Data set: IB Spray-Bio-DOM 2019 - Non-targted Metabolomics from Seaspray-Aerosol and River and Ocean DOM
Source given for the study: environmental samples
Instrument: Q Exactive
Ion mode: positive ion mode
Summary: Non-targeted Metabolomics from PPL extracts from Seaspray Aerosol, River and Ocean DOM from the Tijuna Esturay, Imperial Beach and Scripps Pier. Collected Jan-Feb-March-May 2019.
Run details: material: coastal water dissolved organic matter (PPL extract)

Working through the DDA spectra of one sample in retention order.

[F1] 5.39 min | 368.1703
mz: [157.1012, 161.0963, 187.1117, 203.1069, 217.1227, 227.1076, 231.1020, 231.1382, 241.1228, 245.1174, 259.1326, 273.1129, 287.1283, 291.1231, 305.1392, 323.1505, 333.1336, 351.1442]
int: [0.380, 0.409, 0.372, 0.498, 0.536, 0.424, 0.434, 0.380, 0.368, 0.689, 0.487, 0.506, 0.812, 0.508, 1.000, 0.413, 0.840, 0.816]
Ion C18H26NO7+, likely [M+NH4]+ of C18H22O7; structure open. (p = 0.98).
Peak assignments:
  m/z 157.1012 C12H13+
  m/z 161.0963 C11H13O+
  m/z 187.1117 C13H15O+ (C5H11NO6 lost)
  m/z 203.1069 C13H15O2+ (C5H11NO5 lost)
  m/z 217.1227 C14H17O2+ (C4H9NO5 lost)
  m/z 227.1076 C15H15O2+ (C3H11NO5 lost)
  m/z 231.1020 C14H15O3+ (C4H11NO4 lost)
  m/z 231.1382 C15H19O2+ (C3H7NO5 lost)
  m/z 241.1228 C16H17O2+ (C2H9NO5 lost)
  m/z 245.1174 C15H17O3+ (C3H9NO4 lost)
  m/z 259.1326 C16H19O3+ (C2H7NO4 lost)
  m/z 273.1129 C16H17O4+ (C2H9NO3 lost)
  m/z 287.1283 C17H19O4+ (CH7NO3 lost)
  m/z 291.1231 C16H19O5+ (C2H7NO2 lost)
  m/z 305.1392 C17H21O5+ (CH5NO2 lost)
  m/z 333.1336 C18H21O6+ (H2O + NH3 lost)
  m/z 351.1442 C18H23O7+ (NH3 lost)

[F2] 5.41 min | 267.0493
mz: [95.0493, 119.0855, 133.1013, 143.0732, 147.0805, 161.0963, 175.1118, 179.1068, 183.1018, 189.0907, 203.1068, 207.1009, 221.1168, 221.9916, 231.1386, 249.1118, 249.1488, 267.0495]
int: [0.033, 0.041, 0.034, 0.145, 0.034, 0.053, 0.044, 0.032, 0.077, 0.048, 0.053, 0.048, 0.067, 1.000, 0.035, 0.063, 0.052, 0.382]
Ion C12H16BrN2+, likely [M+H]+ of C12H15BrN2; structure open. Likely class: Indoles and derivatives. (p = 0.97).
Peak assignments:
  m/z 119.0855 C9H11+ (C3H5BrN2 lost)
  m/z 143.0732 C10H9N+•
  m/z 221.9916 C10H9BrN+ (C2H7N lost)
  m/z 267.0495 C12H16BrN2+ precursor

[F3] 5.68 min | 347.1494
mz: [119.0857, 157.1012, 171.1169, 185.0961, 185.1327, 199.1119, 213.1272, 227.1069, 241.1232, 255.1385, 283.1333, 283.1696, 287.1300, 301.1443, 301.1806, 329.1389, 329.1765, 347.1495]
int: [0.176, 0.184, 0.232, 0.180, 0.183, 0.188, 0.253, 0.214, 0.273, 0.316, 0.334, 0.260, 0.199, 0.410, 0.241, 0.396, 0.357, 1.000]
The ion is C19H23O6+. (p = 1.00).
Peak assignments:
  m/z 119.0857 C9H11+
  m/z 157.1012 C12H13+ (C7H10O6 lost)
  m/z 171.1169 C13H15+ (C6H8O6 lost)
  m/z 185.0961 C13H13O+ (C6H10O5 lost)
  m/z 185.1327 C14H17+ (C5H6O6 lost)
  m/z 199.1119 C14H15O+ (C5H8O5 lost)
  m/z 213.1272 C15H17O+ (C4H6O5 lost)
  m/z 227.1069 C15H15O2+ (C4H8O4 lost)
  m/z 241.1232 C16H17O2+ (C3H6O4 lost)
  m/z 255.1385 C17H19O2+ (C2H4O4 lost)
  m/z 283.1333 C18H19O3+ (CH2O2 + H2O lost)
  m/z 301.1443 C18H21O4+ (CH2O2 lost)
  m/z 329.1389 C19H21O5+ (H2O lost)
  m/z 347.1495 C19H23O6+ precursor

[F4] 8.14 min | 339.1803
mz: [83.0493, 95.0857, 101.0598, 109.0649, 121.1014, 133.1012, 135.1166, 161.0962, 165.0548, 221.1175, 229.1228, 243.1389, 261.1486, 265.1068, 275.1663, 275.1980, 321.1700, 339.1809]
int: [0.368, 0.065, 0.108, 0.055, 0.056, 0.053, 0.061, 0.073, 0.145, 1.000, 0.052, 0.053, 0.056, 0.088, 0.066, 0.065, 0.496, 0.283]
Ion C18H27O6+, likely [M+H]+ of C18H26O6; structure open. (p = 0.94).
Peak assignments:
  m/z 83.0493 C5H7O+
  m/z 95.0857 C7H11+
  m/z 101.0598 C5H9O2+
  m/z 109.0649 C7H9O+
  m/z 121.1014 C9H13+
  m/z 133.1012 C10H13+
  m/z 135.1166 C10H15+
  m/z 161.0962 C11H13O+ (C7H14O5 lost)
  m/z 165.0548 C9H9O3+ (C9H18O3 lost)
  m/z 221.1175 C13H17O3+ (C5H10O3 lost)
  m/z 229.1228 C15H17O2+ (C3H10O4 lost)
  m/z 243.1389 C16H19O2+ (C2H8O4 lost)
  m/z 261.1486 C16H21O3+ (C2H6O3 lost)
  m/z 265.1068 C14H17O5+ (C4H10O lost)
  m/z 321.1700 C18H25O5+ (H2O lost)
  m/z 339.1809 C18H27O6+ precursor

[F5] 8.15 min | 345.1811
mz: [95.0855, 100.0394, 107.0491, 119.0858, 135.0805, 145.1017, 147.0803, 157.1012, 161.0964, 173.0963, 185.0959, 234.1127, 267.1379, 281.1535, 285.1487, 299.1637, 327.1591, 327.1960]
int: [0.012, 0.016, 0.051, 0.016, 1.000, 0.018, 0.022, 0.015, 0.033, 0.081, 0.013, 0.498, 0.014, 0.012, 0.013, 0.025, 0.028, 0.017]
The ion is C19H25N2O4+. (p = 0.97).
Peak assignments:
  m/z 107.0491 C7H7O+
  m/z 135.0805 C9H11O+
  m/z 173.0963 C12H13O+ (C7H12N2O3 lost)
  m/z 234.1127 C13H16NO3+ (C6H9NO lost)

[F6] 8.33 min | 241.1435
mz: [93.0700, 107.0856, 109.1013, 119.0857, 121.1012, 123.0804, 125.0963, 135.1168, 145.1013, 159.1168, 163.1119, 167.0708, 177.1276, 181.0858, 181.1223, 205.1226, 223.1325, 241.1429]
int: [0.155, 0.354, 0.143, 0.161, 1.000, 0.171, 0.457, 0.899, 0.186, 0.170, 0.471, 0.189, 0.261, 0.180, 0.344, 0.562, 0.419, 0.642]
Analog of 3-Butylidene-6,7-dihydroxy-4,5,6,7-tetrahydro-2-benzofuran-1(3H)-one (CCC=Cc1oc(O)c2c1CCC(O)C2O); mass difference +16.0313, +CH4. Ion C13H21O4+, neutral C13H20O4. The formula is firmer than the structure.
Peak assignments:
  m/z 93.0700 C7H9+ (C6H12O4 lost)
  m/z 107.0856 C8H11+ (C5H10O4 lost)
  m/z 109.1013 C8H13+ (C5H8O4 lost)
  m/z 119.0857 C9H11+ (C4H10O4 lost)
  m/z 121.1012 C9H13+ (C4H8O4 lost)
  m/z 123.0804 C8H11O+ (C5H10O3 lost)
  m/z 125.0963 C8H13O+ (C5H8O3 lost)
  m/z 135.1168 C10H15+ (C3H6O4 lost)
  m/z 145.1013 C11H13+ (C2H8O4 lost)
  m/z 159.1168 C12H15+ (CH6O4 lost)
  m/z 163.1119 C11H15O+ (C2H6O3 lost)
  m/z 177.1276 C12H17O+ (CH2O2 + H2O lost)
  m/z 181.0858 C10H13O3+ (C3H8O lost)
  m/z 181.1223 C11H17O2+ (C2H4O2 lost)
  m/z 205.1226 C13H17O2+ (2 H2O lost)
  m/z 223.1325 C13H19O3+ (H2O lost)
  m/z 241.1429 C13H21O4+ precursor

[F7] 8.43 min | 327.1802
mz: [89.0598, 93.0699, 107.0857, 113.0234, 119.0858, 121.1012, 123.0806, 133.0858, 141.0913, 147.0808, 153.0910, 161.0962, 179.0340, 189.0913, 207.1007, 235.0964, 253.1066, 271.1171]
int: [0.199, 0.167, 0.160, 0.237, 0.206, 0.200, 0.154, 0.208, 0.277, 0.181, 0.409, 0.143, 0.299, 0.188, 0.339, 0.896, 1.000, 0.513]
Ion C17H27O6+, likely [M+H]+ of C17H26O6; structure open. (p = 0.92).
Peak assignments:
  m/z 89.0598 C4H9O2+
  m/z 93.0699 C7H9+
  m/z 107.0857 C8H11+
  m/z 113.0234 C5H5O3+
  m/z 119.0858 C9H11+
  m/z 121.1012 C9H13+
  m/z 123.0806 C8H11O+
  m/z 133.0858 C6H13O3+ (C11H14O3 lost)
  m/z 141.0913 C8H13O2+ (C9H14O4 lost)
  m/z 147.0808 C10H11O+ (C7H16O5 lost)
  m/z 153.0910 C9H13O2+ (C8H14O4 lost)
  m/z 161.0962 C11H13O+ (C6H14O5 lost)
  m/z 179.0340 C9H7O4+ (C8H20O2 lost)
  m/z 253.1066 C13H17O5+ (C4H10O lost)
  m/z 271.1171 C13H19O6+ (C4H8 lost)

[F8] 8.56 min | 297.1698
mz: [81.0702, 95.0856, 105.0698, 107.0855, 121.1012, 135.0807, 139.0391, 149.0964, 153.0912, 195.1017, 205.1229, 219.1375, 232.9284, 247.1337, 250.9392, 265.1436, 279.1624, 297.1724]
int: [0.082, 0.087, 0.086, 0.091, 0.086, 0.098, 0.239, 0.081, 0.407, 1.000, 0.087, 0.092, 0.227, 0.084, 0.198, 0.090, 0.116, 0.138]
Ion C16H25O5+, likely [M+H]+ of C16H24O5; structure open. (p = 0.87).
Peak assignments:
  m/z 81.0702 C6H9+
  m/z 95.0856 C7H11+
  m/z 105.0698 C8H9+ (C8H16O5 lost)
  m/z 107.0855 C8H11+ (C8H14O5 lost)
  m/z 121.1012 C9H13+ (C7H12O5 lost)
  m/z 135.0807 C9H11O+ (C7H14O4 lost)
  m/z 139.0391 C7H7O3+ (C9H18O2 lost)
  m/z 149.0964 C10H13O+ (C6H12O4 lost)
  m/z 153.0912 C9H13O2+ (C7H12O3 lost)
  m/z 195.1017 C11H15O3+ (C5H10O2 lost)
  m/z 205.1229 C13H17O2+ (C3H8O3 lost)
  m/z 219.1375 C14H19O2+ (C2H6O3 lost)
  m/z 247.1337 C15H19O3+ (CH6O2 lost)
  m/z 265.1436 C15H21O4+ (CH4O lost)
  m/z 297.1724 C16H25O5+ precursor

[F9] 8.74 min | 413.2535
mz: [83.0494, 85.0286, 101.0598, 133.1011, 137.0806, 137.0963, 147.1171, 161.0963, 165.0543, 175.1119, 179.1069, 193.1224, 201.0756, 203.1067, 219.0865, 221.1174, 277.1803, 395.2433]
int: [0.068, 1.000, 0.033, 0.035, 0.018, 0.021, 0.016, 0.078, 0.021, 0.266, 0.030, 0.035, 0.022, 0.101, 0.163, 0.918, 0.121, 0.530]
Ion formula probably C22H37O7+. (p = 0.80).
Peak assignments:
  m/z 83.0494 C5H7O+
  m/z 85.0286 C4H5O2+
  m/z 161.0963 C11H13O+
  m/z 175.1119 C12H15O+
  m/z 203.1067 C13H15O2+
  m/z 219.0865 C9H15O6+ (C13H22O lost)
  m/z 221.1174 C13H17O3+ (C9H20O4 lost)
  m/z 277.1803 C17H25O3+ (C5H12O4 lost)
  m/z 395.2433 C22H35O6+ (H2O lost)

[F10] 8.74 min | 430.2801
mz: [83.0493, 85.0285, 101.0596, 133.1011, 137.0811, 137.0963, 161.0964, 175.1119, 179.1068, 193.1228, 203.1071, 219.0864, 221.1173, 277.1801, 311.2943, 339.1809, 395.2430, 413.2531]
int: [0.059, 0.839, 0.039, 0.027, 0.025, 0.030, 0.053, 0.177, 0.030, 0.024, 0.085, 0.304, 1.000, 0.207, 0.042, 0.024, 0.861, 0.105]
The ion is C22H40NO7+. (p = 0.91).
Peak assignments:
  m/z 83.0493 C5H7O+
  m/z 85.0285 C4H5O2+
  m/z 161.0964 C11H13O+
  m/z 175.1119 C12H15O+
  m/z 203.1071 C13H15O2+
  m/z 219.0864 C9H15O6+
  m/z 221.1173 C13H17O3+
  m/z 311.2943 C20H39O2+ (C2HNO5 lost)
  m/z 395.2430 C22H35O6+ (H2O + NH3 lost)
  m/z 413.2531 C22H37O7+ (NH3 lost)

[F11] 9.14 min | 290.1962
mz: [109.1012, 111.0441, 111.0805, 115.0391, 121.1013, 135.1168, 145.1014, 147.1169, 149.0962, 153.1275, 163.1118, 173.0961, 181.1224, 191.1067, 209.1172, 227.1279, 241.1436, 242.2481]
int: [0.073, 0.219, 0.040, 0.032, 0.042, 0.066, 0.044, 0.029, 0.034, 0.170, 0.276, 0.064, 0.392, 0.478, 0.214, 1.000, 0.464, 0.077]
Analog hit: 4-Oxododecanedioic acid | O=C(O)CCCCCCCC(=O)CCC(=O)O | [M+NH4]+ | delta +28.0313 | +C2H4. So [M+NH4]+ of C14H24O5. The formula is firmer than the structure.
Peak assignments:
  m/z 109.1012 C8H13+ (C6H15NO5 lost)
  m/z 111.0441 C6H7O2+ (C8H21NO3 lost)
  m/z 111.0805 C7H11O+ (C7H17NO4 lost)
  m/z 121.1013 C9H13+ (C5H15NO5 lost)
  m/z 135.1168 C10H15+ (C4H13NO5 lost)
  m/z 145.1014 C11H13+ (C3H15NO5 lost)
  m/z 147.1169 C11H15+ (C3H13NO5 lost)
  m/z 149.0962 C10H13O+ (C4H15NO4 lost)
  m/z 153.1275 C10H17O+ (C4H11NO4 lost)
  m/z 163.1118 C11H15O+ (C3H13NO4 lost)
  m/z 173.0961 C12H13O+ (C2H15NO4 lost)
  m/z 181.1224 C11H17O2+ (C3H11NO3 lost)
  m/z 191.1067 C12H15O2+ (C2H13NO3 lost)
  m/z 209.1172 C12H17O3+ (C2H11NO2 lost)
  m/z 227.1279 C12H19O4+ (C2H9NO lost)

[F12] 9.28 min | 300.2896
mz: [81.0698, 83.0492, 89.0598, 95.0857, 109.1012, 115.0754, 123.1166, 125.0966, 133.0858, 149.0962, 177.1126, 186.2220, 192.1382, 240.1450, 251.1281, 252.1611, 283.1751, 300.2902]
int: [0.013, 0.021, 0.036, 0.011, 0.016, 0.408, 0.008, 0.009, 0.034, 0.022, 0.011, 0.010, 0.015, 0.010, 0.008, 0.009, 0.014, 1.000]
The ion is C18H38NO2+. (p = 0.99).
Peak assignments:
  m/z 83.0492 C5H7O+
  m/z 109.1012 C8H13+ (C10H25NO2 lost)
  m/z 115.0754 C6H11O2+ (C12H27N lost)
  m/z 300.2902 C18H38NO2+ precursor

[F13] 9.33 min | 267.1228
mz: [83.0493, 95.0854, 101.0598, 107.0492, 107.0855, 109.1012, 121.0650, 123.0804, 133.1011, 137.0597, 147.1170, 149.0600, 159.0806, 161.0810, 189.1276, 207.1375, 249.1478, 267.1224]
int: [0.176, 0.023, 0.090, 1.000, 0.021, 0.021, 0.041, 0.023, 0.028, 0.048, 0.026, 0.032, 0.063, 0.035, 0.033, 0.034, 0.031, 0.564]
The ion is C14H19O5+. (p = 0.99).
Peak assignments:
  m/z 83.0493 C5H7O+ (C9H12O4 lost)
  m/z 101.0598 C5H9O2+ (C9H10O3 lost)
  m/z 107.0492 C7H7O+ (C7H12O4 lost)
  m/z 121.0650 C8H9O+ (C6H10O4 lost)
  m/z 137.0597 C8H9O2+ (C6H10O3 lost)
  m/z 159.0806 C11H11O+ (C3H8O4 lost)
  m/z 267.1224 C14H19O5+ precursor

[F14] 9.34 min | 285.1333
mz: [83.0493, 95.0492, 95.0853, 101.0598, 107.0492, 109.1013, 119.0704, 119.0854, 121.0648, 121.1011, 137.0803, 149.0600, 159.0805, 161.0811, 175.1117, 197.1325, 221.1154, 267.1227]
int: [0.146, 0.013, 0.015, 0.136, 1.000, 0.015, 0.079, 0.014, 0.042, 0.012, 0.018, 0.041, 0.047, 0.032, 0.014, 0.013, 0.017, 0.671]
The ion is C14H21O6+. Likely class: Fatty Acyls. (p = 1.00).
Peak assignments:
  m/z 83.0493 C5H7O+
  m/z 101.0598 C5H9O2+ (C9H12O4 lost)
  m/z 107.0492 C7H7O+ (C7H14O5 lost)
  m/z 119.0704 C5H11O3+ (C9H10O3 lost)
  m/z 121.0648 C8H9O+ (C6H12O5 lost)
  m/z 149.0600 C9H9O2+ (C5H12O4 lost)
  m/z 159.0805 C11H11O+ (C3H10O5 lost)
  m/z 267.1227 C14H19O5+ (H2O lost)

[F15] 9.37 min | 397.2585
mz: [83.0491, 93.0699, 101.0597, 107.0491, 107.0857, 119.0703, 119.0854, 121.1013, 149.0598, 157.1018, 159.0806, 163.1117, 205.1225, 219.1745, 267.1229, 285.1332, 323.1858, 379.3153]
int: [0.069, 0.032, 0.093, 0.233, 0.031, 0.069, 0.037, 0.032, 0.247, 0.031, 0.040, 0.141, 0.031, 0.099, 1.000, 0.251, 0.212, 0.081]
Ion C22H37O6+, likely [M+H]+ of C22H36O6; structure open. (p = 0.90).
Structure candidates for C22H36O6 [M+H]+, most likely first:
  CC(C)(C)c1cc(CCC(=O)OCC(CO)(CO)CO)cc(C(C)(C)C)c1O (44%)
  other (56%)
Peak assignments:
  m/z 83.0491 C5H7O+
  m/z 101.0597 C5H9O2+
  m/z 107.0491 C7H7O+
  m/z 119.0703 C5H11O3+
  m/z 149.0598 C9H9O2+
  m/z 159.0806 C11H11O+
  m/z 163.1117 C11H15O+
  m/z 219.1745 C15H23O+ (C7H14O5 lost)
  m/z 267.1229 C14H19O5+ (C8H18O lost)
  m/z 285.1332 C14H21O6+ (C8H16 lost)
  m/z 323.1858 C18H27O5+ (C4H10O lost)

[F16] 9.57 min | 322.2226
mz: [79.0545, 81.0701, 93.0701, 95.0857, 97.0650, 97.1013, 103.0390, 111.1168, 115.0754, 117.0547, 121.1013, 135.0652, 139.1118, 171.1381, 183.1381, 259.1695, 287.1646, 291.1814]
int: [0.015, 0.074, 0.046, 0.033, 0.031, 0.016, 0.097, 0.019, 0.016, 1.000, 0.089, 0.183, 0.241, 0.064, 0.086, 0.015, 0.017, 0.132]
Ion C15H32NO6+, likely [M+NH4]+ of C15H28O6; structure open. (p = 0.98).
Peak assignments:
  m/z 81.0701 C6H9+
  m/z 93.0701 C7H9+
  m/z 103.0390 C4H7O3+
  m/z 117.0547 C5H9O3+
  m/z 121.1013 C9H13+
  m/z 135.0652 C5H11O4+ (C10H21NO2 lost)
  m/z 139.1118 C9H15O+ (C6H17NO5 lost)
  m/z 171.1381 C10H19O2+ (C5H13NO4 lost)

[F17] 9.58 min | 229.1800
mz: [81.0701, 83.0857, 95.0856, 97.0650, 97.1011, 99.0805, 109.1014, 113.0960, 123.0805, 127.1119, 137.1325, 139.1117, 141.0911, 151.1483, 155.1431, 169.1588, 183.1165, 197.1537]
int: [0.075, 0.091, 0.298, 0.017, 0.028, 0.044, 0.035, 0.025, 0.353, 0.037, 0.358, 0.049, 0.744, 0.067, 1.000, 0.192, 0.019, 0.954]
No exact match. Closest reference: Methyl jasmonate, CCC=CCC1C(=O)CCC1CC(=O)OC ([M+H]+ 225.1485), shifted by +4.0313 (+H4). Likely C13H24O3, observed as [M+H]+. The formula is firmer than the structure.
Peak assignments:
  m/z 81.0701 C6H9+ (C7H16O3 lost)
  m/z 83.0857 C6H11+ (C7H14O3 lost)
  m/z 95.0856 C7H11+ (C6H14O3 lost)
  m/z 97.0650 C6H9O+ (C7H16O2 lost)
  m/z 97.1011 C7H13+ (C6H12O3 lost)
  m/z 99.0805 C6H11O+ (C7H14O2 lost)
  m/z 109.1014 C8H13+ (C5H12O3 lost)
  m/z 113.0960 C7H13O+ (C6H12O2 lost)
  m/z 123.0805 C8H11O+ (C5H14O2 lost)
  m/z 127.1119 C8H15O+ (C5H10O2 lost)
  m/z 137.1325 C10H17+ (C3H8O3 lost)
  m/z 141.0911 C8H13O2+ (C5H12O lost)
  m/z 151.1483 C11H19+ (C2H6O3 lost)
  m/z 155.1431 C10H19O+ (C3H6O2 lost)
  m/z 169.1588 C11H21O+ (C2H4O2 lost)
  m/z 197.1537 C12H21O2+ (CH4O lost)

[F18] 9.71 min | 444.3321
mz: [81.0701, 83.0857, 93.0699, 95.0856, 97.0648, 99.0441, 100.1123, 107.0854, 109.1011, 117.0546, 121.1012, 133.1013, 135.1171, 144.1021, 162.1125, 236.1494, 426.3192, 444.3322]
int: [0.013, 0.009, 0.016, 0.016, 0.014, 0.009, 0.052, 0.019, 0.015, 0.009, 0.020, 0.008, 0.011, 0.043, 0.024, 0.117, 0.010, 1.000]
Lipid: LDGTS 14:1 (C24H45NO6, [M+H]+).
Peak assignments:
  m/z 81.0701 C6H9+
  m/z 83.0857 C6H11+
  m/z 93.0699 C7H9+
  m/z 95.0856 C7H11+
  m/z 97.0648 C6H9O+
  m/z 99.0441 C5H7O2+
  m/z 100.1123 C6H14N+
  m/z 107.0854 C8H11+
  m/z 109.1011 C8H13+
  m/z 117.0546 C5H9O3+
  m/z 121.1012 C9H13+
  m/z 133.1013 C10H13+
  m/z 135.1171 C10H15+
  m/z 144.1021 C7H14NO2+
  m/z 162.1125 C7H16NO3+
  m/z 236.1494 C10H22NO5+
  m/z 444.3322 C24H46NO6+ precursor

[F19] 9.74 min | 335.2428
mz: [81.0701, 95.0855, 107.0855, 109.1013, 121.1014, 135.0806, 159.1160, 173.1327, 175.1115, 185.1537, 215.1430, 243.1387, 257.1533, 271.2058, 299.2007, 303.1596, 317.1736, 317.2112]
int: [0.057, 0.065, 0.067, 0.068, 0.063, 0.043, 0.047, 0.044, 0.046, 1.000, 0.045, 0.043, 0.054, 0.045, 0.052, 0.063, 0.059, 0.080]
Ion C17H35O6+, likely [M+H]+ of C17H34O6; structure open. Likely class: Fatty Acyls. (p = 0.98).
Structure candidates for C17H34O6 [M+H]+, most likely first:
  2-[2-[2-(2-hydroxyethoxy)ethoxy]ethoxy]ethyl nonanoate, CCCCCCCCC(=O)OCCOCCOCCOCCO (16%)
  other (84%)
Peak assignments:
  m/z 81.0701 C6H9+
  m/z 95.0855 C7H11+
  m/z 107.0855 C8H11+
  m/z 109.1013 C8H13+
  m/z 121.1014 C9H13+
  m/z 135.0806 C9H11O+
  m/z 159.1160 C12H15+ (C5H20O6 lost)
  m/z 173.1327 C13H17+ (C4H18O6 lost)
  m/z 175.1115 C12H15O+ (C5H20O5 lost)
  m/z 185.1537 C11H21O2+ (C6H14O4 lost)

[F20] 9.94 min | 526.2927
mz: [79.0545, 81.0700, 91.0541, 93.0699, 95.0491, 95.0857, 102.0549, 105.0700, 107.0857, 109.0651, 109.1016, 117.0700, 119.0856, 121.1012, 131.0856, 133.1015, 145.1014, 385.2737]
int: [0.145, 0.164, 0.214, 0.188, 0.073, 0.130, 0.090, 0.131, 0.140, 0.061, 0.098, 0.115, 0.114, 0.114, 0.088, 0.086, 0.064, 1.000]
Level 3: LPE 22:6 | C27H44NO7P | [M+H]+.
Peak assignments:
  m/z 79.0545 C6H7+
  m/z 81.0700 C6H9+
  m/z 91.0541 C7H7+
  m/z 93.0699 C7H9+
  m/z 95.0491 C6H7O+
  m/z 95.0857 C7H11+
  m/z 102.0549 C4H8NO2+
  m/z 105.0700 C8H9+
  m/z 107.0857 C8H11+
  m/z 109.0651 C7H9O+
  m/z 109.1016 C8H13+
  m/z 117.0700 C9H9+
  m/z 119.0856 C9H11+
  m/z 121.1012 C9H13+
  m/z 131.0856 C10H11+
  m/z 133.1015 C10H13+
  m/z 145.1014 C11H13+
  m/z 385.2737 C25H37O3+ (C2H8NO4P lost)

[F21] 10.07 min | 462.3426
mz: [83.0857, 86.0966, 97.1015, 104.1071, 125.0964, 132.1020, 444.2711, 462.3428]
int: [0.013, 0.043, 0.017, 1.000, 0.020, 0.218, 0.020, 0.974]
The ion is C24H48NO7+. (p = 0.90).
Peak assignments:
  m/z 86.0966 C5H12N+
  m/z 104.1071 C5H14NO+
  m/z 132.1020 C6H14NO2+
  m/z 462.3428 C24H48NO7+ precursor

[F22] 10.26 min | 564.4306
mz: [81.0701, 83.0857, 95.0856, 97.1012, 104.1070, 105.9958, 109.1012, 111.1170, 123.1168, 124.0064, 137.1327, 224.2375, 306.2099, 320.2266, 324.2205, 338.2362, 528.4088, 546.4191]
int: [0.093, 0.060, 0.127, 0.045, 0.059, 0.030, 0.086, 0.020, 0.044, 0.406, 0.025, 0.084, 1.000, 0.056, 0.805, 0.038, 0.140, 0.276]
Ion C30H62NO6S+, likely [M+H]+ of C30H61NO6S; structure open. Likely class: Fatty Acyls. (p = 0.99).
Structure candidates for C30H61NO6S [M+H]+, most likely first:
  CCCCCCCCCCCCCC(O)C(=O)NC(CS(=O)(=O)O)C(O)CCCCCCCCCCCC (13%)
  other (87%)
Peak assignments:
  m/z 81.0701 C6H9+
  m/z 83.0857 C6H11+
  m/z 95.0856 C7H11+
  m/z 97.1012 C7H13+
  m/z 104.1070 C5H14NO+
  m/z 109.1012 C8H13+
  m/z 123.1168 C9H15+
  m/z 124.0064 C2H6NO3S+
  m/z 224.2375 C15H30N+
  m/z 306.2099 C15H32NO3S+
  m/z 320.2266 C16H34NO3S+
  m/z 324.2205 C15H34NO4S+
  m/z 528.4088 C30H58NO4S+ (2 H2O lost)
  m/z 546.4191 C30H60NO5S+ (H2O lost)

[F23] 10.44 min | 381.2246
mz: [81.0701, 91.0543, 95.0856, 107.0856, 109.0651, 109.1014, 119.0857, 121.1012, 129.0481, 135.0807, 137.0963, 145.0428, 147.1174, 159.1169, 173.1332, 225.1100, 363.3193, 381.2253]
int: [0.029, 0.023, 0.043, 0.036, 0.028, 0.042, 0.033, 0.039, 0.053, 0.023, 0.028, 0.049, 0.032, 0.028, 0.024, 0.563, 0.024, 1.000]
Ion C19H34NaO6+, likely [M+Na]+ of C19H34O6; structure open. Likely class: Fatty Acyls. This ion alone may not settle the call. (p = 0.91).
Peak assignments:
  m/z 81.0701 C6H9+
  m/z 91.0543 C7H7+
  m/z 95.0856 C7H11+
  m/z 107.0856 C8H11+
  m/z 109.0651 C7H9O+
  m/z 109.1014 C8H13+
  m/z 119.0857 C9H11+
  m/z 121.1012 C9H13+
  m/z 135.0807 C9H11O+
  m/z 137.0963 C9H13O+
  m/z 147.1174 C11H15+
  m/z 159.1169 C12H15+
  m/z 173.1332 C13H17+
  m/z 225.1100 C10H18NaO4+ (C9H16O2 lost)
  m/z 381.2253 C19H34NaO6+ precursor

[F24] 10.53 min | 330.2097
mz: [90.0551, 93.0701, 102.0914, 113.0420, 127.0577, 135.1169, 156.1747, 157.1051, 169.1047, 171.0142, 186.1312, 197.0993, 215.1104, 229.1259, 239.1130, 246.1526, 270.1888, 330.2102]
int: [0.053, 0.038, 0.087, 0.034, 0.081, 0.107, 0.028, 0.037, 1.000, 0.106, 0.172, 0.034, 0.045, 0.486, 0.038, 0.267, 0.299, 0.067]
Ion C17H32NO3S+, likely [M+H]+ of C17H31NO3S; structure open. Likely class: Carboxylic acids and derivatives. (p = 0.91).
Peak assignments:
  m/z 90.0551 C3H8NO2+
  m/z 102.0914 C5H12NO+
  m/z 127.0577 C7H11S+
  m/z 135.1169 C10H15+ (C7H17NO3S lost)
  m/z 169.1047 C10H17S+ (C7H15NO3 lost)
  m/z 186.1312 C10H20NS+ (C7H12O3 lost)
  m/z 215.1104 C11H19O2S+ (C6H13NO lost)
  m/z 229.1259 C12H21O2S+ (C5H11NO lost)
  m/z 246.1526 C12H24NO2S+ (C5H8O lost)
  m/z 270.1888 C15H28NOS+ (C2H4O2 lost)
  m/z 330.2102 C17H32NO3S+ precursor

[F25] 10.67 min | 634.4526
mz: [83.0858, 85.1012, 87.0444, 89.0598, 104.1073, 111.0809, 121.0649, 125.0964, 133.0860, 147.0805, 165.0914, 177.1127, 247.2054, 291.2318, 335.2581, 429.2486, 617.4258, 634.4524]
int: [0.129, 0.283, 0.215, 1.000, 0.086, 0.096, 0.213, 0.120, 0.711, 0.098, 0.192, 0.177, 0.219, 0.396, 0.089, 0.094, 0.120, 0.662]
The ion is C33H64NO10+. Likely class: Phenol ethers. (p = 1.00).
Peak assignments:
  m/z 83.0858 C6H11+
  m/z 85.1012 C6H13+
  m/z 87.0444 C4H7O2+
  m/z 89.0598 C4H9O2+
  m/z 111.0809 C7H11O+
  m/z 121.0649 C8H9O+
  m/z 125.0964 C8H13O+
  m/z 133.0860 C6H13O3+
  m/z 147.0805 C10H11O+
  m/z 165.0914 C10H13O2+
  m/z 177.1127 C8H17O4+
  m/z 247.2054 C17H27O+
  m/z 291.2318 C19H31O2+
  m/z 335.2581 C21H35O3+
  m/z 617.4258 C33H61O10+ (NH3 lost)
  m/z 634.4524 C33H64NO10+ precursor

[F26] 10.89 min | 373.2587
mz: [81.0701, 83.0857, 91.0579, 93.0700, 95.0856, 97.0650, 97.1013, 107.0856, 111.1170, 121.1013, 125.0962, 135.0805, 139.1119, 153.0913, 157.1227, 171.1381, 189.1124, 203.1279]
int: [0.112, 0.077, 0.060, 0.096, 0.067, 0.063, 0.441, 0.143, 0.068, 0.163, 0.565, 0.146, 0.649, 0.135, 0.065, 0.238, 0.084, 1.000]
Ion C20H37O6+, likely [M+H]+ of C20H36O6; structure open. Likely class: Fatty Acyls. (p = 1.00).
Peak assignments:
  m/z 81.0701 C6H9+
  m/z 83.0857 C6H11+
  m/z 93.0700 C7H9+
  m/z 95.0856 C7H11+
  m/z 97.0650 C6H9O+
  m/z 97.1013 C7H13+
  m/z 107.0856 C8H11+
  m/z 111.1170 C8H15+
  m/z 121.1013 C9H13+
  m/z 125.0962 C8H13O+
  m/z 135.0805 C9H11O+
  m/z 139.1119 C9H15O+
  m/z 153.0913 C9H13O2+
  m/z 157.1227 C9H17O2+
  m/z 171.1381 C10H19O2+
  m/z 189.1124 C9H17O4+ (C11H20O2 lost)
  m/z 203.1279 C10H19O4+ (C10H18O2 lost)

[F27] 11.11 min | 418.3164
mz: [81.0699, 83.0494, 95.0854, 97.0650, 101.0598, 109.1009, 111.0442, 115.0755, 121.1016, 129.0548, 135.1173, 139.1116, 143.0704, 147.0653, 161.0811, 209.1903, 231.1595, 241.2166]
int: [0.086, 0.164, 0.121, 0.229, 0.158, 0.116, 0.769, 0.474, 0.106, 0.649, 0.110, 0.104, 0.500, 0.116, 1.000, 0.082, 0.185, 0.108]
Ion C22H44NO6+, likely [M+NH4]+ of C22H40O6; structure open. Likely class: Fatty Acyls. (p = 0.99).
Peak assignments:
  m/z 81.0699 C6H9+
  m/z 83.0494 C5H7O+
  m/z 95.0854 C7H11+
  m/z 97.0650 C6H9O+
  m/z 101.0598 C5H9O2+
  m/z 109.1009 C8H13+
  m/z 111.0442 C6H7O2+
  m/z 115.0755 C6H11O2+
  m/z 121.1016 C9H13+
  m/z 129.0548 C6H9O3+
  m/z 135.1173 C10H15+
  m/z 139.1116 C9H15O+
  m/z 143.0704 C7H11O3+
  m/z 147.0653 C6H11O4+
  m/z 161.0811 C7H13O4+
  m/z 209.1903 C14H25O+
  m/z 231.1595 C12H23O4+ (C10H21NO2 lost)
  m/z 241.2166 C15H29O2+ (C7H15NO4 lost)

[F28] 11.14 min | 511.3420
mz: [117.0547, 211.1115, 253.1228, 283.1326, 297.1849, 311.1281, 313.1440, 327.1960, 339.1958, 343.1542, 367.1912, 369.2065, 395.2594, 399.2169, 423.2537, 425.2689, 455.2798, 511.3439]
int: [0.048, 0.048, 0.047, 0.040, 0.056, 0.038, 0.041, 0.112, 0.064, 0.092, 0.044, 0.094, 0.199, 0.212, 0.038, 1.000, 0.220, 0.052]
The ion is C32H47O5+. (p = 0.96).
Peak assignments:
  m/z 117.0547 C5H9O3+
  m/z 211.1115 C15H15O+
  m/z 253.1228 C17H17O2+
  m/z 297.1849 C20H25O2+
  m/z 313.1440 C19H21O4+ (C13H26O lost)
  m/z 327.1960 C21H27O3+ (C11H20O2 lost)
  m/z 339.1958 C22H27O3+ (C10H20O2 lost)
  m/z 343.1542 C20H23O5+ (C12H24 lost)
  m/z 367.1912 C23H27O4+ (C9H20O lost)
  m/z 369.2065 C23H29O4+ (C9H18O lost)
  m/z 395.2594 C26H35O3+ (C6H12O2 lost)
  m/z 399.2169 C24H31O5+ (C8H16 lost)
  m/z 425.2689 C27H37O4+ (C5H10O lost)
  m/z 455.2798 C28H39O5+ (C4H8 lost)
  m/z 511.3439 C32H47O5+ precursor

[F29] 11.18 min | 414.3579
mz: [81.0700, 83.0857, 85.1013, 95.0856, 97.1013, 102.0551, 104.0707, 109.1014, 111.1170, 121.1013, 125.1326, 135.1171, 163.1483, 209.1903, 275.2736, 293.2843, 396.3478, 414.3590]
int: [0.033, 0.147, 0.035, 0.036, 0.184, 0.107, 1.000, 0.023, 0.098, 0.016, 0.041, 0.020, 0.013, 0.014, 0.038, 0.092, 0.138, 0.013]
The ion is C24H48NO4+. Likely class: Carboxylic acids and derivatives. (p = 1.00).
Peak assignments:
  m/z 83.0857 C6H11+
  m/z 97.1013 C7H13+
  m/z 102.0551 C4H8NO2+
  m/z 104.0707 C4H10NO2+
  m/z 111.1170 C8H15+
  m/z 125.1326 C9H17+
  m/z 293.2843 C20H37O+ (C4H11NO3 lost)
  m/z 396.3478 C24H46NO3+ (H2O lost)
  m/z 414.3590 C24H48NO4+ precursor

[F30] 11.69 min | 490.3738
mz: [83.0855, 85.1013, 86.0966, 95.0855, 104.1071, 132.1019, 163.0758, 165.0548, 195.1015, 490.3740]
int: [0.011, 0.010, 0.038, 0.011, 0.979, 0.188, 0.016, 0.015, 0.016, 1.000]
The ion is C26H52NO7+. (p = 0.99).
Peak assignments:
  m/z 104.1071 C5H14NO+
  m/z 132.1019 C6H14NO2+
  m/z 490.3740 C26H52NO7+ precursor

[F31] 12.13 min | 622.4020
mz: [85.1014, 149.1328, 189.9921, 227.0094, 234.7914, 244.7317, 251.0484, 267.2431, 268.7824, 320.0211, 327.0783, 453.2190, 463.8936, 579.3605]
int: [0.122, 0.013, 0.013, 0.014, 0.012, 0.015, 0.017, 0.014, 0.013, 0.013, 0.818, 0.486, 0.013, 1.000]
Unknown.

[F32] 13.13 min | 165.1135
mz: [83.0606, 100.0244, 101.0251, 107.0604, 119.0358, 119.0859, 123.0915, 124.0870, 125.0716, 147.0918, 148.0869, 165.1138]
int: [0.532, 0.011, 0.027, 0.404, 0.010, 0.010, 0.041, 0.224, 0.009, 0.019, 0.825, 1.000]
The ion is C8H13N4+. (p = 1.00).
Peak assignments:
  m/z 83.0606 C4H7N2+ (C4H6N2 lost)
  m/z 107.0604 C6H7N2+ (C2H6N2 lost)
  m/z 123.0915 C7H11N2+ (CH2N2 lost)
  m/z 124.0870 C6H10N3+ (C2H3N lost)
  m/z 148.0869 C8H10N3+ (NH3 lost)
  m/z 165.1138 C8H13N4+ precursor
